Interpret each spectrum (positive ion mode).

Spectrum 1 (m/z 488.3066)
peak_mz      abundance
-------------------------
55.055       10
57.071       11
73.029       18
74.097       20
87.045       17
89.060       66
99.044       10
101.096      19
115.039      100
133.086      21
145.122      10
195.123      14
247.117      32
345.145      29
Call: Likely formula C21H42O11 ([M+NH4]+, ion C21H46NO11+). Confidence 0.95. Observed at 5.5 min.
Annotated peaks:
55.055 C4H7+
57.071 C4H9+
73.029 C3H5O2+
87.045 C4H7O2+
89.060 C4H9O2+
99.044 C5H7O2+
101.096 C6H13O+
115.039 C5H7O3+
133.086 C6H13O3+
145.122 C8H17O2+
195.123 C8H19O5+
247.117 C11H19O6+

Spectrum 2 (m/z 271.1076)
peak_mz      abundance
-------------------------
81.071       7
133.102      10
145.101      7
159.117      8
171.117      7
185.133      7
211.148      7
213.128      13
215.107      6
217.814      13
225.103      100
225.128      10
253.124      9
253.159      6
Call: Ion formula C15H15N2O3+; adduct and structure open. Another ion of the same compound would help confirm this. Confidence 0.91. Observed at 5.5 min.
Annotated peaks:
81.071 C6H9+ (loss of C9H6N2O3)
145.101 C11H13+ (loss of C4H2N2O3)
159.117 C12H15+ (loss of C3N2O3)
171.117 C13H15+ (loss of C2N2O3)
215.107 C14H15O2+ (loss of CN2O)
225.103 C14H13N2O+ (loss of CH2O2)

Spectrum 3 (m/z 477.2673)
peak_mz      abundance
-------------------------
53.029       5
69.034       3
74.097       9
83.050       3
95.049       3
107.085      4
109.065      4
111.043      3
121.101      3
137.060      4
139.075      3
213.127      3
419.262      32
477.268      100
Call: Likely formula C21H42O10 ([M+Na]+, ion C21H42NaO10+). Another ion of the same compound would help confirm this. Confidence 0.92. Observed at 5.5 min.
Annotated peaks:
69.034 C4H5O+
83.050 C5H7O+
95.049 C6H7O+
107.085 C8H11+
109.065 C7H9O+
111.043 C6H7O2+
121.101 C9H13+
137.060 C8H9O2+
213.127 C15H17O+
419.262 C19H40NaO8+ (loss of C2H2O2)
477.268 C21H42NaO10+ (precursor)

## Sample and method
Source given for the study: environmental samples
MS platform: Q Exactive HF
Preparation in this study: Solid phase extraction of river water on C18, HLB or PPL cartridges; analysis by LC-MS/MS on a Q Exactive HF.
Material: river water dissolved organic matter
Extract: PPL solid phase extraction
Dataset: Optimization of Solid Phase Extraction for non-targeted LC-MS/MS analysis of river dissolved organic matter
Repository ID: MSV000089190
